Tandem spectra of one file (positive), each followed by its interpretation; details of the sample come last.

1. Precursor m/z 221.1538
- 221.154/100.0 (precursor)
- 203.143/64.6 (C14H19O+ (loss of H2O))
- 203.107/47.4
- 189.127/32.4 (C13H17O+ (loss of CH4O))
- 189.055/26.9
- 179.143/58.1 (C12H19O+ (loss of C2H2O))
- 171.045/25.2
- 161.133/92.5 (C12H17+ (loss of C2H4O2))
- 161.096/80.4 (C11H13O+ (loss of C3H8O))
- 159.117/36.8 (C12H15+ (loss of C2H6O2))
- 147.117/78.2 (C11H15+ (loss of C3H6O2))
- 145.101/24.8 (C11H13+ (loss of C3H8O2))
- 133.101/53.1 (C10H13+ (loss of C4H8O2))
- 119.086/49.0 (C9H11+)
- 105.070/43.8 (C8H9+)
- 93.070/25.8 (C7H9+)
- 90.977/25.7
- 81.070/24.1 (C6H9+)
Annotation: Composition C14H21O2+; not identified further. Confidence 0.99. RT 6.7 min.

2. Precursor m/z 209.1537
- 209.154/19.9 (precursor)
- 191.143/18.9 (C13H19O+ (loss of H2O))
- 173.133/30.7 (C13H17+ (loss of 2 H2O))
- 153.091/19.7 (C9H13O2+ (loss of C4H8))
- 151.112/30.2 (C10H15O+ (loss of C3H6O))
- 136.048/52.6
- 135.080/24.3 (C9H11O+ (loss of C4H10O))
- 135.044/31.9
- 133.101/53.4 (C10H13+ (loss of C3H8O2))
- 127.075/25.5 (C7H11O2+ (loss of C6H10))
- 121.101/28.0 (C9H13+ (loss of C4H8O2))
- 109.101/24.6 (C8H13+)
- 107.086/29.2 (C8H11+)
- 105.070/19.6 (C8H9+)
- 99.081/100.0 (C6H11O+)
- 99.044/35.2 (C5H7O2+)
- 93.070/62.2 (C7H9+)
- 81.070/27.2 (C6H9+)
Annotation: Composition C13H21O2+; not identified further. Confidence 1.00. RT 6.8 min.

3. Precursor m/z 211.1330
- 193.123/23.2 (C12H17O2+ (loss of H2O))
- 175.112/19.7 (C12H15O+ (loss of 2 H2O))
- 151.112/26.1 (C10H15O+ (loss of C2H4O2))
- 149.060/100.0 (C9H9O2+ (loss of C3H10O))
- 147.117/15.4 (C11H15+ (loss of CH2O2 + H2O))
- 135.081/67.6 (C9H11O+ (loss of C3H8O2))
- 133.101/18.0 (C10H13+ (loss of C2H6O3))
- 123.117/10.1 (C9H15+ (loss of C3H4O3))
- 123.081/9.1 (C8H11O+ (loss of C4H8O2))
- 119.086/9.0 (C9H11+ (loss of C3H8O3))
- 109.101/10.9 (C8H13+)
- 109.065/34.9 (C7H9O+)
- 107.086/21.4 (C8H11+)
- 105.070/9.9 (C8H9+)
- 105.034/53.3 (C7H5O+)
- 99.044/16.5 (C5H7O2+)
- 95.049/12.8 (C6H7O+)
- 85.065/18.8 (C5H9O+)
Annotation: Composition C12H19O3+; not identified further. Confidence 1.00. RT 6.6 min.

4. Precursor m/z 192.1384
- 192.138/87.8 (precursor)
- 164.107/2.4
- 146.096/3.7
- 128.019/3.8
- 119.049/100.0 (C8H7O+ (loss of C4H11N))
- 109.065/2.5
- 100.076/5.7 (C5H10NO+ (loss of C7H8))
Annotation: Composition C12H18NO+; not identified further. Class: Benzene and substituted derivatives. Confidence 1.00. RT 6.2 min.

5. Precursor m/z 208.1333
- 208.133/100.0 (precursor)
- 135.044/81.3 (C8H7O2+ (loss of C4H11N))
- 100.076/10.4 (C5H10NO+)
- 84.960/2.7
Annotation: Composition C12H18NO2+; not identified further. Class: Benzene and substituted derivatives. Confidence 1.00. RT 6.7 min.

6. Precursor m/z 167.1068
- 167.107/49.5 (precursor)
- 149.096/3.7
- 135.080/29.7 (C9H11O+ (loss of CH4O))
- 117.070/22.9 (C9H9+ (loss of CH6O2))
- 109.065/18.8 (C7H9O+ (loss of C3H6O))
- 107.086/100.0 (C8H11+ (loss of C2H4O2))
- 102.970/2.2
- 93.070/6.3 (C7H9+ (loss of C3H6O2))
- 91.054/2.4
- 85.065/2.4
- 85.029/26.0 (C4H5O2+ (loss of C6H10))
- 84.960/9.5
- 81.070/8.3 (C6H9+ (loss of C4H6O2))
- 79.054/19.3 (C6H7+ (loss of C4H8O2))
Annotation: Composition C10H15O2+; not identified further. Confidence 1.00. RT 6.3 min.

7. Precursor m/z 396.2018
- 379.177/52.5
- 379.136/11.4
- 361.165/100.0 (C20H25O6+ (loss of H2O + NH3))
- 343.190/9.4
- 343.154/23.0 (C20H23O5+ (loss of 2 H2O + NH3))
- 333.170/30.5 (C19H25O5+ (loss of CH5NO2))
- 333.133/11.6 (C18H21O6+ (loss of C2H9NO))
- 325.144/9.7 (C20H21O4+ (loss of H9NO3))
- 319.155/12.2 (C18H23O5+ (loss of C2H7NO2))
- 315.159/37.2 (C19H23O4+ (loss of CH7NO3))
- 301.143/13.9 (C18H21O4+ (loss of C2H9NO3))
- 297.149/23.8 (C19H21O3+ (loss of CH9NO4))
- 287.165/10.3 (C18H23O3+)
- 273.149/11.7 (C17H21O3+)
- 269.154/22.5 (C18H21O2+)
- 255.138/9.5 (C17H19O2+)
- 251.144/10.5 (C18H19O+)
- 227.143/9.8 (C16H19O+)
Annotation: Likely formula C20H26O7 ([M+NH4]+, ion C20H30NO7+). Confidence 0.96. RT 6.5 min.

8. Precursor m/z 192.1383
- 192.138/90.1 (precursor)
- 128.019/4.5
- 119.049/100.0 (C8H7O+ (loss of C4H11N))
- 109.065/2.4
- 100.076/5.4 (C5H10NO+ (loss of C7H8))
- 91.054/2.3
Annotation: Composition C12H18NO+; not identified further. Class: Benzene and substituted derivatives. Confidence 1.00. RT 6.6 min.

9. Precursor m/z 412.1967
- 395.171/80.6 (C20H27O8+ (loss of NH3))
- 377.199/20.0
- 377.160/100.0 (C20H25O7+ (loss of H2O + NH3))
- 359.187/30.9
- 359.148/46.5 (C20H23O6+ (loss of 2 H2O + NH3))
- 349.165/51.4 (C19H25O6+ (loss of CH5NO2))
- 335.149/23.5 (C18H23O6+ (loss of C2H7NO2))
- 331.154/62.9 (C19H23O5+ (loss of CH7NO3))
- 317.139/30.6 (C18H21O5+ (loss of C2H9NO3))
- 313.144/35.2 (C19H21O4+ (loss of CH9NO4))
- 303.159/24.1 (C18H23O4+)
- 303.123/15.2 (C17H19O5+)
- 299.128/22.0 (C18H19O4+)
- 289.144/16.8 (C17H21O4+)
- 285.149/28.9 (C18H21O3+)
- 271.132/22.0 (C17H19O3+)
- 257.118/15.2
- 243.138/23.9 (C16H19O2+)
Annotation: Likely formula C20H26O8 ([M+NH4]+, ion C20H30NO8+). Confidence 0.97. RT 6.2 min.

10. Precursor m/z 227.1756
- 227.177/49.1 (precursor)
- 209.166/31.7 (C12H21N2O+ (loss of H2O))
- 191.143/3.7
- 167.107/12.3 (C10H15O2+ (loss of C2H8N2))
- 151.112/4.1 (C10H15O+ (loss of C2H8N2O))
- 149.133/3.1
- 149.096/6.8 (C10H13O+ (loss of C2H10N2O))
- 133.102/3.5
- 125.096/4.1 (C8H13O+)
- 123.081/6.2 (C8H11O+)
- 121.101/6.0 (C9H13+)
- 109.101/4.5 (C8H13+)
- 107.086/7.0 (C8H11+)
- 100.112/100.0 (C6H14N+)
- 95.086/3.5
- 93.070/4.5 (C7H9+)
- 90.977/6.6
- 83.086/3.7
Annotation: Composition C12H23N2O2+; not identified further. Confidence 1.00. RT 6.7 min.

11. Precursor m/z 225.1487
- 225.149/21.5 (precursor)
- 207.138/39.7 (C13H19O2+ (loss of H2O))
- 189.127/2.4
- 179.143/8.7 (C12H19O+ (loss of CH2O2))
- 165.127/2.3
- 161.133/12.8 (C12H17+ (loss of CH2O2 + H2O))
- 149.096/8.4 (C10H13O+ (loss of C3H8O2))
- 147.117/3.3
- 123.117/3.0
- 123.081/3.2
- 121.101/100.0 (C9H13+)
- 119.086/4.1 (C9H11+)
- 109.101/2.6
- 107.086/3.9
- 105.070/3.3
- 97.065/5.9 (C6H9O+)
- 95.086/3.8
- 85.029/2.5
Annotation: Likely formula C13H20O3 ([M+H]+, ion C13H21O3+). Confidence 0.94. RT 6.8 min.

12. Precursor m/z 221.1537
- 221.154/48.0 (precursor)
- 203.143/100.0 (C14H19O+ (loss of H2O))
- 185.133/20.7 (C14H17+ (loss of 2 H2O))
- 179.143/48.8 (C12H19O+ (loss of C2H2O))
- 175.148/9.3 (C13H19+ (loss of CH2O2))
- 175.112/42.4 (C12H15O+ (loss of C2H6O))
- 163.112/10.5 (C11H15O+ (loss of C3H6O))
- 161.133/82.5 (C12H17+ (loss of C2H4O2))
- 161.096/12.3 (C11H13O+ (loss of C3H8O))
- 159.117/71.8 (C12H15+ (loss of C2H6O2))
- 157.101/21.4 (C12H13+ (loss of C2H8O2))
- 145.101/13.1 (C11H13+ (loss of C3H8O2))
- 143.086/9.5 (C11H11+ (loss of C3H10O2))
- 135.117/17.3 (C10H15+ (loss of C4H6O2))
- 133.101/45.0 (C10H13+ (loss of C4H8O2))
- 131.086/17.3 (C10H11+ (loss of C4H10O2))
- 119.086/22.4 (C9H11+)
- 105.070/29.2 (C8H9+)
Annotation: Composition C14H21O2+; not identified further. Confidence 0.99. RT 6.4 min.

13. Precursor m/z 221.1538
- 221.154/100.0 (precursor)
- 203.143/76.2 (C14H19O+ (loss of H2O))
- 203.106/17.1
- 185.132/13.0 (C14H17+ (loss of 2 H2O))
- 179.143/50.7 (C12H19O+ (loss of C2H2O))
- 175.112/23.3 (C12H15O+ (loss of C2H6O))
- 163.111/14.8 (C11H15O+ (loss of C3H6O))
- 161.133/73.4 (C12H17+ (loss of C2H4O2))
- 161.096/30.7 (C11H13O+ (loss of C3H8O))
- 159.117/39.3 (C12H15+ (loss of C2H6O2))
- 157.102/15.0 (C12H13+ (loss of C2H8O2))
- 147.117/18.4 (C11H15+ (loss of C3H6O2))
- 145.101/14.0 (C11H13+ (loss of C3H8O2))
- 133.101/37.1 (C10H13+ (loss of C4H8O2))
- 119.086/28.1 (C9H11+)
- 105.070/23.4 (C8H9+)
- 95.049/12.9 (C6H7O+)
- 90.977/12.9
Annotation: Composition C14H21O2+; not identified further. Confidence 0.99. RT 6.5 min.

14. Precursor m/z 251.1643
- 251.164/59.8 (precursor)
- 233.154/53.2 (C15H21O2+ (loss of H2O))
- 215.143/24.5 (C15H19O+ (loss of 2 H2O))
- 175.112/64.4 (C12H15O+ (loss of C3H8O2))
- 169.123/24.8 (C10H17O2+ (loss of C5H6O))
- 157.102/26.0 (C12H13+ (loss of C3H10O3))
- 151.112/53.1 (C10H15O+)
- 149.096/30.6 (C10H13O+)
- 135.081/25.9 (C9H11O+)
- 133.101/77.2 (C10H13+)
- 125.096/100.0 (C8H13O+)
- 123.081/68.1 (C8H11O+)
- 109.065/39.3 (C7H9O+)
- 107.086/32.0 (C8H11+)
- 105.070/32.9 (C8H9+)
- 99.044/56.2 (C5H7O2+)
- 93.070/91.4 (C7H9+)
- 85.065/39.8 (C5H9O+)
Annotation: Composition C15H23O3+; not identified further. Confidence 1.00. RT 6.4 min.

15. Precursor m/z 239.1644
- 239.164/21.5 (precursor)
- 221.154/100.0 (C14H21O2+ (loss of H2O))
- 203.143/90.5 (C14H19O+ (loss of 2 H2O))
- 185.133/21.7 (C14H17+ (loss of 3 H2O))
- 179.143/68.4 (C12H19O+ (loss of C2H4O2))
- 175.112/10.9 (C12H15O+ (loss of C2H8O2))
- 163.112/9.0 (C11H15O+ (loss of C3H8O2))
- 161.133/87.5 (C12H17+ (loss of C2H6O3))
- 159.117/59.7 (C12H15+ (loss of C2H8O3))
- 145.101/23.1 (C11H13+ (loss of C3H10O3))
- 135.117/10.6 (C10H15+)
- 133.101/31.7 (C10H13+)
- 119.086/23.3 (C9H11+)
- 111.080/11.2 (C7H11O+)
- 105.070/33.9 (C8H9+)
- 95.086/9.3 (C7H11+)
- 95.049/12.0 (C6H7O+)
- 85.065/11.4 (C5H9O+)
Annotation: Likely formula C14H22O3 ([M+H]+, ion C14H23O3+). Confidence 0.73. RT 6.5 min.

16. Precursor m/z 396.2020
- 396.203/30.4 (precursor)
- 379.178/86.6
- 379.138/31.3
- 361.165/100.0 (C20H25O6+ (loss of H2O + NH3))
- 361.127/43.2
- 343.155/46.7 (C20H23O5+ (loss of 2 H2O + NH3))
- 333.171/54.2 (C19H25O5+ (loss of CH5NO2))
- 333.133/27.1 (C18H21O6+ (loss of C2H9NO))
- 325.144/17.3 (C20H21O4+ (loss of H9NO3))
- 319.156/24.8
- 315.160/60.7 (C19H23O4+ (loss of CH7NO3))
- 315.124/22.6 (C18H19O5+ (loss of C2H11NO2))
- 301.144/30.0 (C18H21O4+ (loss of C2H9NO3))
- 297.150/23.6 (C19H21O3+ (loss of CH9NO4))
- 287.165/20.5 (C18H23O3+)
- 283.133/17.8 (C18H19O3+)
- 269.155/21.4 (C18H21O2+)
- 255.138/20.3 (C17H19O2+)
Annotation: Likely formula C20H26O7 ([M+NH4]+, ion C20H30NO7+). Confidence 0.98. RT 6.3 min.

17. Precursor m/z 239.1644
- 239.164/47.7 (precursor)
- 221.154/100.0 (C14H21O2+ (loss of H2O))
- 221.119/34.4
- 203.144/44.9 (C14H19O+ (loss of 2 H2O))
- 189.127/53.7 (C13H17O+ (loss of CH6O2))
- 179.143/79.7 (C12H19O+ (loss of C2H4O2))
- 179.107/62.8 (C11H15O2+ (loss of C3H8O))
- 163.075/53.2
- 161.133/70.9 (C12H17+ (loss of C2H6O3))
- 146.027/32.1
- 133.101/32.0 (C10H13+)
- 123.081/40.5 (C8H11O+)
- 121.101/32.6 (C9H13+)
- 119.085/36.0 (C9H11+)
- 111.080/90.6 (C7H11O+)
- 107.086/34.0 (C8H11+)
- 105.034/39.6 (C7H5O+)
- 85.065/35.6 (C5H9O+)
Annotation: Likely formula C14H22O3 ([M+H]+, ion C14H23O3+). Confidence 0.71. RT 6.7 min.

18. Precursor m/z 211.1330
- 193.123/4.8 (C12H17O2+ (loss of H2O))
- 175.148/6.8
- 151.112/9.4 (C10H15O+ (loss of C2H4O2))
- 149.060/51.1 (C9H9O2+ (loss of C3H10O))
- 147.117/5.1 (C11H15+ (loss of CH2O2 + H2O))
- 135.117/6.3 (C10H15+ (loss of C2H4O3))
- 135.080/5.4 (C9H11O+ (loss of C3H8O2))
- 133.101/14.8 (C10H13+ (loss of C2H6O3))
- 119.086/4.3 (C9H11+ (loss of C3H8O3))
- 113.060/5.3 (C6H9O2+ (loss of C6H10O))
- 109.101/7.9 (C8H13+)
- 107.086/10.0 (C8H11+)
- 105.070/5.8 (C8H9+)
- 105.034/28.2 (C7H5O+)
- 95.086/10.7 (C7H11+)
- 95.049/100.0 (C6H7O+)
- 93.070/6.0 (C7H9+)
- 84.081/7.4
Annotation: Composition C12H19O3+; not identified further. Confidence 1.00. RT 6.5 min.

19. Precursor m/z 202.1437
- 202.141/4.2
- 184.076/14.8
- 170.118/100.0 (C9H16NO2+ (loss of CH4O))
- 167.107/2.6
- 160.133/23.4 (C8H18NO2+ (loss of C2H2O))
- 142.095/5.2
- 135.081/2.0
- 128.107/62.5 (C7H14NO+ (loss of C3H6O2))
- 124.084/2.4
- 114.100/8.3
- 113.096/3.3
- 107.085/3.9
- 96.089/2.6
- 86.097/89.4 (C5H12N+)
- 86.060/2.2
Annotation: Likely formula C10H19NO3 ([M+H]+, ion C10H20NO3+). Class: Carboxylic acids and derivatives. Confidence 0.97. RT 6.2 min.

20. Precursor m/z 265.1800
- 265.180/55.7 (precursor)
- 247.170/64.3 (C16H23O2+ (loss of H2O))
- 247.133/76.4
- 229.159/41.4 (C16H21O+ (loss of 2 H2O))
- 229.122/35.5
- 219.138/32.5 (C14H19O2+ (loss of C2H6O))
- 205.159/100.0 (C14H21O+ (loss of C2H4O2))
- 205.123/46.7 (C13H17O2+ (loss of C3H8O))
- 191.071/46.7
- 187.112/45.5 (C13H15O+ (loss of C3H10O2))
- 165.092/29.7 (C10H13O2+)
- 163.075/37.2 (C10H11O2+)
- 159.117/27.7 (C12H15+)
- 147.081/27.5 (C10H11O+)
- 145.102/27.4 (C11H13+)
- 123.081/30.7 (C8H11O+)
- 119.086/40.9 (C9H11+)
- 99.044/29.8 (C5H7O2+)
Annotation: Composition C16H25O3+; not identified further. Possibly formed in the source. Confidence 0.99. RT 6.5 min.

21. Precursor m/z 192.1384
- 192.138/87.9 (precursor)
- 128.019/2.9
- 119.049/100.0 (C8H7O+ (loss of C4H11N))
- 109.065/2.7
- 100.076/6.4 (C5H10NO+ (loss of C7H8))
Annotation: Composition C12H18NO+; not identified further. Class: Benzene and substituted derivatives. Confidence 1.00. RT 6.5 min.

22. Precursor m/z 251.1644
- 251.164/98.9 (precursor)
- 233.154/35.5 (C15H21O2+ (loss of H2O))
- 215.143/16.1 (C15H19O+ (loss of 2 H2O))
- 191.143/10.0 (C13H19O+ (loss of C2H4O2))
- 175.112/19.6 (C12H15O+ (loss of C3H8O2))
- 173.133/10.6 (C13H17+ (loss of C2H6O3))
- 169.123/100.0 (C10H17O2+ (loss of C5H6O))
- 151.112/29.3 (C10H15O+)
- 135.081/11.6 (C9H11O+)
- 133.101/38.7 (C10H13+)
- 125.096/9.4 (C8H13O+)
- 123.081/21.3 (C8H11O+)
- 111.081/36.3 (C7H11O+)
- 109.065/9.8 (C7H9O+)
- 107.086/10.1 (C8H11+)
- 105.070/10.0 (C8H9+)
- 93.070/31.7 (C7H9+)
- 85.065/19.6 (C5H9O+)
Annotation: Composition C15H23O3+; not identified further. Possibly formed in the source. Confidence 1.00. RT 6.5 min.

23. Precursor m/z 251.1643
- 251.164/100.0 (precursor)
- 233.154/43.3 (C15H21O2+ (loss of H2O))
- 233.118/34.0
- 215.144/25.6 (C15H19O+ (loss of 2 H2O))
- 205.123/19.7 (C13H17O2+ (loss of C2H6O))
- 191.107/22.5 (C12H15O2+ (loss of C3H8O))
- 175.112/22.9 (C12H15O+ (loss of C3H8O2))
- 169.122/24.8 (C10H17O2+ (loss of C5H6O))
- 151.112/40.9 (C10H15O+)
- 147.117/21.4 (C11H15+)
- 145.101/20.4 (C11H13+)
- 135.081/33.2 (C9H11O+)
- 133.101/63.9 (C10H13+)
- 123.080/29.8 (C8H11O+)
- 109.065/23.3 (C7H9O+)
- 107.085/25.0 (C8H11+)
- 105.070/29.0 (C8H9+)
- 93.070/57.7 (C7H9+)
Annotation: Composition C15H23O3+; not identified further. Confidence 1.00. RT 6.3 min.

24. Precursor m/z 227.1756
- 227.176/53.0 (precursor)
- 209.166/33.1 (C12H21N2O+ (loss of H2O))
- 209.118/5.0
- 181.122/3.7
- 167.107/4.3 (C10H15O2+ (loss of C2H8N2))
- 163.112/3.5
- 149.096/4.7 (C10H13O+ (loss of C2H10N2O))
- 123.081/7.3 (C8H11O+)
- 121.101/8.1 (C9H13+)
- 109.101/7.1 (C8H13+)
- 109.065/3.2
- 107.086/4.7 (C8H11+)
- 101.060/8.3 (C5H9O2+)
- 100.112/100.0 (C6H14N+)
- 93.070/3.2
- 90.977/4.7
- 83.086/3.8
- 83.049/7.9 (C5H7O+)
Annotation: Composition C12H23N2O2+; not identified further. Confidence 1.00. RT 6.5 min.

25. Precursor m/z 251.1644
- 251.164/28.8 (precursor)
- 233.154/14.6 (C15H21O2+ (loss of H2O))
- 215.143/8.1 (C15H19O+ (loss of 2 H2O))
- 191.144/5.0 (C13H19O+ (loss of C2H4O2))
- 175.112/8.7 (C12H15O+ (loss of C3H8O2))
- 169.123/100.0 (C10H17O2+ (loss of C5H6O))
- 151.112/24.0 (C10H15O+)
- 135.080/6.7 (C9H11O+)
- 133.101/30.9 (C10H13+)
- 125.096/5.2 (C8H13O+)
- 123.081/11.4 (C8H11O+)
- 111.081/33.9 (C7H11O+)
- 109.065/8.4 (C7H9O+)
- 107.085/7.5 (C8H11+)
- 105.070/7.8 (C8H9+)
- 99.044/6.6 (C5H7O2+)
- 93.070/25.2 (C7H9+)
- 85.065/9.3 (C5H9O+)
Annotation: Composition C15H23O3+; not identified further. Confidence 1.00. RT 6.8 min.

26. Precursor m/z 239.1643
- 221.154/67.1 (C14H21O2+ (loss of H2O))
- 221.118/53.0
- 203.143/100.0 (C14H19O+ (loss of 2 H2O))
- 179.143/31.9 (C12H19O+ (loss of C2H4O2))
- 179.107/62.9 (C11H15O2+ (loss of C3H8O))
- 175.112/42.4 (C12H15O+ (loss of C2H8O2))
- 163.076/45.5
- 161.133/76.0 (C12H17+ (loss of C2H6O3))
- 161.096/43.1 (C11H13O+ (loss of C3H10O2))
- 159.117/58.1 (C12H15+ (loss of C2H8O3))
- 137.096/71.6 (C9H13O+)
- 133.101/40.7 (C10H13+)
- 125.096/73.1 (C8H13O+)
- 119.086/30.4 (C9H11+)
- 107.086/43.1 (C8H11+)
- 105.070/35.9 (C8H9+)
- 95.086/42.0 (C7H11+)
- 85.029/57.7 (C4H5O2+)
Annotation: Composition C14H23O3+; not identified further. Confidence 1.00. RT 6.4 min.

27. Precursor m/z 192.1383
- 192.138/87.0 (precursor)
- 146.096/2.5
- 128.019/3.1
- 119.049/100.0 (C8H7O+ (loss of C4H11N))
- 109.065/2.9
- 100.076/5.8 (C5H10NO+ (loss of C7H8))
- 91.054/2.1
Annotation: Composition C12H18NO+; not identified further. Class: Benzene and substituted derivatives. Confidence 1.00. RT 6.3 min.

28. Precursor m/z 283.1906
- 283.190/21.7 (precursor)
- 265.180/87.2 (C16H25O3+ (loss of H2O))
- 247.170/52.9 (C16H23O2+ (loss of 2 H2O))
- 229.159/34.5 (C16H21O+ (loss of 3 H2O))
- 205.159/100.0 (C14H21O+ (loss of C2H6O3))
- 205.122/4.5 (C13H17O2+ (loss of C3H10O2))
- 193.123/7.3 (C12H17O2+ (loss of C4H10O2))
- 189.127/18.5 (C13H17O+ (loss of C3H10O3))
- 187.148/21.5 (C14H19+ (loss of C2H8O4))
- 187.112/9.7 (C13H15O+ (loss of C3H12O3))
- 177.164/6.7 (C13H21+)
- 149.096/7.0 (C10H13O+)
- 147.117/5.0 (C11H15+)
- 147.081/5.7 (C10H11O+)
- 145.101/7.4 (C11H13+)
- 133.101/7.1 (C10H13+)
- 121.101/11.5 (C9H13+)
- 93.070/6.4 (C7H9+)
Annotation: Likely formula C16H26O4 ([M+H]+, ion C16H27O4+). Confidence 0.95. RT 6.5 min.

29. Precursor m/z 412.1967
- 395.170/66.8 (C20H27O8+ (loss of NH3))
- 377.199/18.8
- 377.160/100.0 (C20H25O7+ (loss of H2O + NH3))
- 363.144/19.9 (C19H23O7+ (loss of CH7NO))
- 359.187/24.5
- 359.149/61.0 (C20H23O6+ (loss of 2 H2O + NH3))
- 349.164/35.4 (C19H25O6+ (loss of CH5NO2))
- 345.133/15.9 (C19H21O6+ (loss of CH9NO2))
- 335.149/18.6 (C18H23O6+ (loss of C2H7NO2))
- 331.190/20.0
- 331.154/44.2 (C19H23O5+ (loss of CH7NO3))
- 317.139/27.3 (C18H21O5+ (loss of C2H9NO3))
- 313.143/28.7 (C19H21O4+ (loss of CH9NO4))
- 303.159/28.4 (C18H23O4+)
- 285.148/19.1 (C18H21O3+)
- 271.133/29.0 (C17H19O3+)
- 257.155/16.9 (C17H21O2+)
- 243.137/16.6 (C16H19O2+)
Annotation: Likely formula C20H26O8 ([M+NH4]+, ion C20H30NO8+). Confidence 0.96. RT 6.3 min.

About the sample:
Source given for the study: environmental samples
Acquired on: Q Exactive
Setting: coral reef
Material: reef water dissolved organic matter
Dataset: Moorea2021 Diel PearlJam Recharge
